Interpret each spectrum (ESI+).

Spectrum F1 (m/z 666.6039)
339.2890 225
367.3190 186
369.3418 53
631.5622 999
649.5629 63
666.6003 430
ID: diacylglycerol; DG 18:1_20:1; C41H76O5; [M+NH4]+. It comes off at 8.6 min.
Annotated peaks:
- 339.2890 C21H39O3+
- 367.3190 C23H43O3+
- 666.6003 precursor

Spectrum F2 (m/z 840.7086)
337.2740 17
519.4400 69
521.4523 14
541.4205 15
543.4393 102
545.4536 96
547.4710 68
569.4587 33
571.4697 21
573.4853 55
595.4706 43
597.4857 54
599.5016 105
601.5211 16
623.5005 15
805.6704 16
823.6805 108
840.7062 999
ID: Lipid: TG 50:6 (C53H90O6, [M+NH4]+). Sum composition; the individual chains are not resolved. It comes off at 9.6 min.
Annotated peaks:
- 337.2740 C21H37O3+
- 519.4400 C33H59O4+
- 543.4393 C35H59O4+
- 547.4710 C35H63O4+
- 569.4587 C37H61O4+
- 571.4697 C37H63O4+
- 573.4853 C37H65O4+
- 595.4706 C39H63O4+
- 597.4857 C39H65O4+
- 599.5016 C39H67O4+
- 601.5211 C39H69O4+
- 623.5005 C41H67O4+
- 805.6704 C53H89O5+ (loss of H2O + NH3)
- 823.6805 C53H91O6+ (loss of NH3)
- 840.7062 precursor

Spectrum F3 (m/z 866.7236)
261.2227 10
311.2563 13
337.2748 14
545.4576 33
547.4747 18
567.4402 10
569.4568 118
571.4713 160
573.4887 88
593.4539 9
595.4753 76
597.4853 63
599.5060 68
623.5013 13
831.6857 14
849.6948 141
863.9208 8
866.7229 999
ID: [M+NH4]+ of TG 52:7, C55H92O6 (rule-based lipid annotation). It comes off at 9.7 min.
Annotated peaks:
- 261.2227 C18H29O+
- 337.2748 C21H37O3+
- 545.4576 C35H61O4+
- 547.4747 C35H63O4+
- 567.4402 C37H59O4+
- 569.4568 C37H61O4+
- 571.4713 C37H63O4+
- 573.4887 C37H65O4+
- 593.4539 C39H61O4+
- 595.4753 C39H63O4+
- 597.4853 C39H65O4+
- 599.5060 C39H67O4+
- 623.5013 C41H67O4+
- 831.6857 C55H91O5+ (loss of H2O + NH3)
- 849.6948 C55H93O6+ (loss of NH3)
- 866.7229 precursor

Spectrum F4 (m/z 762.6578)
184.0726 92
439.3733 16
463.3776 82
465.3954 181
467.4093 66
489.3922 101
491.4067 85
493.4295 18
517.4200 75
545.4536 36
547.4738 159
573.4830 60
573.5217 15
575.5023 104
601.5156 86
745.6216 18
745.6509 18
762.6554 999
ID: Lipid: TG 44:3 (C47H84O6, [M+NH4]+). Sum composition; the individual chains are not resolved. It comes off at 9.4 min.
Annotated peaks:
- 463.3776 C29H51O4+
- 465.3954 C29H53O4+
- 467.4093 C29H55O4+
- 489.3922 C31H53O4+
- 545.4536 C35H61O4+
- 547.4738 C35H63O4+
- 573.5217 C38H69O3+ (loss of C9H19NO3)
- 575.5023 C37H67O4+ (loss of C10H21NO2)
- 762.6554 precursor

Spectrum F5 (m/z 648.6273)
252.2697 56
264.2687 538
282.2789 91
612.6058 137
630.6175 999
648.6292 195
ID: Cer 18:1;O2/24:1, C42H81NO3, [M+H]+; ceramide by its class-specific fragments. It comes off at 8.5 min.
Annotated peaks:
- 252.2697 C17H34N+
- 264.2687 C18H34N+
- 282.2789 C18H36NO+
- 612.6058 C42H78NO+ (loss of 2 H2O)
- 630.6175 C42H80NO2+ (loss of H2O)
- 648.6292 precursor

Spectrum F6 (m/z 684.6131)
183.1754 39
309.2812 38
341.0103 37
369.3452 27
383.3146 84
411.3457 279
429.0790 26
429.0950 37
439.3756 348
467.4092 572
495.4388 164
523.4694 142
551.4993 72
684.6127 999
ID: Lipid: TG 38:0 (C41H78O6, [M+NH4]+). It comes off at 9.2 min.
Annotated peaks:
- 183.1754 C12H23O+
- 309.2812 C20H37O2+
- 383.3146 C23H43O4+
- 411.3457 C25H47O4+
- 467.4092 C29H55O4+
- 495.4388 C31H59O4+ (loss of C10H23NO2)
- 684.6127 precursor

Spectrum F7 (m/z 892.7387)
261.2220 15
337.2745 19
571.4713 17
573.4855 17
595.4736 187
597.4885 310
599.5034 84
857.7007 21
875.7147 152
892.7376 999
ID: triacylglycerol; TG 54:8; C57H94O6; [M+NH4]+. It comes off at 9.7 min.
Annotated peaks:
- 261.2220 C18H29O+
- 337.2745 C21H37O3+
- 571.4713 C37H63O4+
- 573.4855 C37H65O4+
- 595.4736 C39H63O4+
- 597.4885 C39H65O4+
- 599.5034 C39H67O4+
- 857.7007 C57H93O5+ (loss of H2O + NH3)
- 875.7147 C57H95O6+ (loss of NH3)
- 892.7376 precursor

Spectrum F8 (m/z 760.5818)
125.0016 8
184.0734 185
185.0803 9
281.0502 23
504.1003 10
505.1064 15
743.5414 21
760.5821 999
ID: PC 34:1, C42H82NO8P, [M+H]+; phosphatidylcholine by its class-specific fragments. It comes off at 8.7 min.
Annotated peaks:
- 184.0734 C5H15NO4P+
- 185.0803 C9H13O4+
- 760.5821 precursor

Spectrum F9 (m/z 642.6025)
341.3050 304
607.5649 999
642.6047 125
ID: Head-group and chain ions give diacylglycerol: DG 18:0_18:0, C39H76O5, [M+NH4]+. It comes off at 8.9 min.
Annotated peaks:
- 341.3050 C21H41O3+
- 607.5649 C39H75O4+ (loss of H2O + NH3)
- 642.6047 precursor

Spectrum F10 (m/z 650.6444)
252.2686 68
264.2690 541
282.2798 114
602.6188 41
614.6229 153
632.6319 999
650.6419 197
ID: [M+H]+ of Cer 18:1;O2/24:0, C42H83NO3 (rule-based lipid annotation). It comes off at 8.9 min.
Annotated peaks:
- 252.2686 C17H34N+
- 264.2690 C18H34N+
- 282.2798 C18H36NO+
- 614.6229 C42H80NO+ (loss of 2 H2O)
- 632.6319 C42H82NO2+ (loss of H2O)
- 650.6419 precursor

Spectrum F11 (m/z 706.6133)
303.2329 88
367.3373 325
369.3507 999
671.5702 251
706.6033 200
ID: [M+NH4]+ of CE 20:4;O, C47H76O3. It comes off at 9.3 min.
Annotated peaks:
- 303.2329 C20H31O2+
- 367.3373 C27H43+
- 369.3507 C27H45+

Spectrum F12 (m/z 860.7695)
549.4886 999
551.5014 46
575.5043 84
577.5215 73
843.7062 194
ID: C54H102NO6+; most likely C54H98O6 as [M+NH4]+. No structure assigned. Likely class: Glycerolipids. It comes off at 9.7 min.
Annotated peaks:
- 549.4886 C35H65O4+
- 551.5014 C35H67O4+
- 575.5043 C37H67O4+
- 577.5215 C37H69O4+

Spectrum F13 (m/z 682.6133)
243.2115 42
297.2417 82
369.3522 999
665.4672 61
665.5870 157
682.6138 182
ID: [M+NH4]+ of CE 18:2;O, C45H76O3. It comes off at 9.7 min.
Annotated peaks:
- 243.2115 C18H27+
- 297.2417 C18H33O3+
- 369.3522 C27H45+
- 665.5870 C45H77O3+ (loss of NH3)
- 682.6138 precursor

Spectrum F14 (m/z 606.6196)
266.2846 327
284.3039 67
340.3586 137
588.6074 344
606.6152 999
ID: Ion formula C40H80NO2+; adduct and structure open. Likely class: Sphingolipids. It comes off at 8.6 min.
Annotated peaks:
- 266.2846 C18H36N+
- 340.3586 C22H46NO+
- 588.6074 C40H78NO+ (loss of H2O)
- 606.6152 precursor

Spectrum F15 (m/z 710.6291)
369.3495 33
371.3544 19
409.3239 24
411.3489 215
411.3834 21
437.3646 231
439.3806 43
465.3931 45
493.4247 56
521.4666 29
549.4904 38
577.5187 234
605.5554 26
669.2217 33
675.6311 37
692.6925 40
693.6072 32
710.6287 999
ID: Level 3: TG 40:1 | C43H80O6 | [M+NH4]+. It comes off at 9.3 min.
Annotated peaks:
- 371.3544 C23H47O3+
- 411.3489 C25H47O4+
- 411.3834 C26H51O3+
- 437.3646 C27H49O4+
- 439.3806 C27H51O4+
- 465.3931 C29H53O4+
- 493.4247 C31H57O4+
- 549.4904 C35H65O4+ (loss of C8H19NO2)
- 577.5187 C37H69O4+ (loss of C6H15NO2)
- 693.6072 C43H81O6+ (loss of NH3)
- 710.6287 precursor

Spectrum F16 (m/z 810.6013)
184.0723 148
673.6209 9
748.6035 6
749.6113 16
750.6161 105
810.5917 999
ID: Level 3: PC 38:4 | C46H84NO8P | [M+H]+. It comes off at 9.0 min.
Annotated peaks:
- 184.0723 C9H12O4+•
- 748.6035 C45H83NO5P+ (loss of CH2O3)
- 749.6113 C45H84NO5P+•

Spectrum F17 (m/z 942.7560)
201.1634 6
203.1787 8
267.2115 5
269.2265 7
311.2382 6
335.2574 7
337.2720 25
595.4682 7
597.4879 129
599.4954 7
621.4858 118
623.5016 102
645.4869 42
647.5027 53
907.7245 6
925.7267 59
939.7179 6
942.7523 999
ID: Lipid: TG 58:11 (C61H96O6, [M+NH4]+). It comes off at 9.8 min.
Annotated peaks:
- 201.1634 C15H21+
- 203.1787 C15H23+
- 267.2115 C20H27+
- 269.2265 C20H29+
- 311.2382 C22H31O+
- 335.2574 C21H35O3+
- 337.2720 C21H37O3+
- 597.4879 C39H65O4+
- 621.4858 C41H65O4+
- 623.5016 C41H67O4+
- 645.4869 C43H65O4+
- 647.5027 C43H67O4+
- 907.7245 C61H95O5+ (loss of H2O + NH3)
- 925.7267 C61H97O6+ (loss of NH3)
- 942.7523 precursor

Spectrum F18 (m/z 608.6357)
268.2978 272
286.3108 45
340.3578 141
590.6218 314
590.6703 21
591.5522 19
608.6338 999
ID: C40H82NO2+; most likely C40H81NO2 as [M+H]+. No structure assigned. Likely class: Fatty Acyls. It comes off at 9.0 min.
Structure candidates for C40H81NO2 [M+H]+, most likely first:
- N-[(2S,3R)-3-hydroxyoctadecan-2-yl]docosanamide, CCCCCCCCCCCCCCCCCCCCCC(=O)NC(C)C(O)CCCCCCCCCCCCCCC 0.30
- CCCCCCCCCCCCCCCCCCCCCC(=O)NC(CO)CCCCCCCCCCCCCCCC (in silico) 0.05
- other 0.65
Annotated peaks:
- 286.3108 C18H40NO+
- 340.3578 C22H46NO+
- 590.6218 C40H80NO+ (loss of H2O)
- 608.6338 precursor

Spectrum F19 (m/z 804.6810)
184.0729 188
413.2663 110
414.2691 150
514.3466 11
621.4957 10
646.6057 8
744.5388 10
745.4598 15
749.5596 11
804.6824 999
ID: Level 3: PC O-38:0 | C46H94NO7P | [M+H]+. It comes off at 8.6 min.
Annotated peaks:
- 184.0729 C5H15NO4P+
- 413.2663 C19H42O7P+
- 804.6824 precursor

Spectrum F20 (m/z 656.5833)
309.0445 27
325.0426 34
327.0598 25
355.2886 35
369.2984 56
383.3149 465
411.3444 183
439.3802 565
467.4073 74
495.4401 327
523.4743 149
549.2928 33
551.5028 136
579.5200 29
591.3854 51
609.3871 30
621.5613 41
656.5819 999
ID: Level 3: TG 36:0 | C39H74O6 | [M+NH4]+. It comes off at 8.8 min.
Annotated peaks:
- 369.2984 C22H41O4+
- 383.3149 C23H43O4+
- 439.3802 C27H51O4+
- 467.4073 C29H55O4+ (loss of C10H23NO2)
- 495.4401 C31H59O4+ (loss of C8H19NO2)
- 523.4743 C33H63O4+ (loss of C6H15NO2)
- 551.5028 C35H67O4+ (loss of C4H11NO2)
- 656.5819 precursor

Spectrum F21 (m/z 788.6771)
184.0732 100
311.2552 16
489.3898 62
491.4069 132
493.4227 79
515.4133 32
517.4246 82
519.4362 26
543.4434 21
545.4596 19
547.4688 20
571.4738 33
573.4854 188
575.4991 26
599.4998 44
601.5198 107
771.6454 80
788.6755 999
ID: Lipid: TG 46:4 (C49H86O6, [M+NH4]+). It comes off at 9.5 min.
Annotated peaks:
- 493.4227 C31H57O4+
- 515.4133 C33H55O4+
- 517.4246 C33H57O4+
- 543.4434 C35H59O4+
- 545.4596 C35H61O4+
- 571.4738 C37H63O4+
- 573.4854 C37H65O4+
- 601.5198 C39H69O4+ (loss of C10H21NO2)
- 788.6755 precursor

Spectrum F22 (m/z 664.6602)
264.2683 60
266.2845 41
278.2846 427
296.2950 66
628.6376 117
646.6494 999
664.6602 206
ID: C43H86NO3+; most likely C43H85NO3 as [M+H]+. No structure assigned. Likely class: Sphingolipids. It comes off at 9.1 min.
Annotated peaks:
- 264.2683 C18H34N+
- 266.2845 C18H36N+
- 278.2846 C19H36N+
- 296.2950 C19H38NO+
- 628.6376 C43H82NO+ (loss of 2 H2O)
- 646.6494 C43H84NO2+ (loss of H2O)
- 664.6602 precursor

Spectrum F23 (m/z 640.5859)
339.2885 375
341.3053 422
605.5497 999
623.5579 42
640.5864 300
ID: diacylglycerol; DG 18:0_18:1; C39H74O5; [M+NH4]+. It comes off at 8.5 min.
Annotated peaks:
- 339.2885 C21H39O3+
- 341.3053 C21H41O3+
- 605.5497 C39H73O4+ (loss of H2O + NH3)
- 623.5579 C39H75O5+ (loss of NH3)
- 640.5864 precursor

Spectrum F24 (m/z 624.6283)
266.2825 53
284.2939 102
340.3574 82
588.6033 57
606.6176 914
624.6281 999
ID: Lipid Cer 40:0;O2 (C40H81NO3, [M+H]+), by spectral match. Sum composition; the individual chains are not resolved. (ceramide). It comes off at 8.7 min.
Annotated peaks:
- 284.2939 C18H38NO+
- 340.3574 C22H46NO+
- 606.6176 C40H80NO2+ (loss of H2O)
- 624.6281 precursor

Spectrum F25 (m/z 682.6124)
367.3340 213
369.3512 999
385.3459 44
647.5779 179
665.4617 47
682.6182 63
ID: [M+NH4]+ of CE 18:2;O, C45H76O3. It comes off at 9.4 min.
Annotated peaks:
- 369.3512 C27H45+
- 385.3459 C27H45O+
- 647.5779 C45H75O2+ (loss of H2O + NH3)
- 682.6182 precursor

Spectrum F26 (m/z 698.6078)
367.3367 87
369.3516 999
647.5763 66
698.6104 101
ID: C45H80NO4+; most likely C45H76O4 as [M+NH4]+. No structure assigned. Likely class: Steroids and steroid derivatives. It comes off at 9.2 min.
Annotated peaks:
- 367.3367 C27H43+
- 369.3516 C27H45+
- 698.6104 precursor

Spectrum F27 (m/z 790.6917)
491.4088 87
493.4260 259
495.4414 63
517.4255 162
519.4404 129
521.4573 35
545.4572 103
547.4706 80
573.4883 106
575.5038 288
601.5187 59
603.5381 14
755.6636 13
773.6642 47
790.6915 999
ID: triacylglycerol; TG 46:3; C49H88O6; [M+NH4]+. It comes off at 9.7 min.
Annotated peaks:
- 491.4088 C31H55O4+
- 493.4260 C31H57O4+
- 495.4414 C31H59O4+
- 517.4255 C33H57O4+
- 519.4404 C33H59O4+
- 521.4573 C33H61O4+
- 545.4572 C35H61O4+
- 547.4706 C35H63O4+
- 573.4883 C37H65O4+
- 575.5038 C37H67O4+
- 601.5187 C39H69O4+ (loss of C10H23NO2)
- 603.5381 C39H71O4+ (loss of C10H21NO2)
- 773.6642 C49H89O6+ (loss of NH3)
- 790.6915 precursor

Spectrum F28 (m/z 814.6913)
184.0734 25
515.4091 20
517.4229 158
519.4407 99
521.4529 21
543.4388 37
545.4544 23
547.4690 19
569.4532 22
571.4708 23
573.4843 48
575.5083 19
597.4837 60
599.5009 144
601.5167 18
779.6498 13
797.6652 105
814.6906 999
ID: Level 3: TG 48:5 | C51H88O6 | [M+NH4]+. Only the total of carbons and double bonds is known. It comes off at 9.5 min.
Annotated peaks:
- 515.4091 C33H55O4+
- 517.4229 C33H57O4+
- 519.4407 C33H59O4+
- 543.4388 C35H59O4+
- 545.4544 C35H61O4+
- 571.4708 C37H63O4+
- 599.5009 C39H67O4+
- 601.5167 C39H69O4+
- 797.6652 C51H89O6+ (loss of NH3)
- 814.6906 precursor

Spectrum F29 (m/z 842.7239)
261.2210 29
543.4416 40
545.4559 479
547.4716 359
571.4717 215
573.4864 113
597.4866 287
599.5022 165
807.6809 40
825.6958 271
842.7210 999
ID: [M+NH4]+ of TG 50:5, C53H92O6 (rule-based lipid annotation). It comes off at 9.8 min.
Annotated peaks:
- 261.2210 C18H29O+
- 543.4416 C35H59O4+
- 545.4559 C35H61O4+
- 547.4716 C35H63O4+
- 571.4717 C37H63O4+
- 573.4864 C37H65O4+
- 597.4866 C39H65O4+
- 599.5022 C39H67O4+
- 825.6958 C53H93O6+ (loss of NH3)
- 842.7210 precursor

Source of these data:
Organism or sample type: Homo sapiens
Clinical group: control
Material: plasma
Title: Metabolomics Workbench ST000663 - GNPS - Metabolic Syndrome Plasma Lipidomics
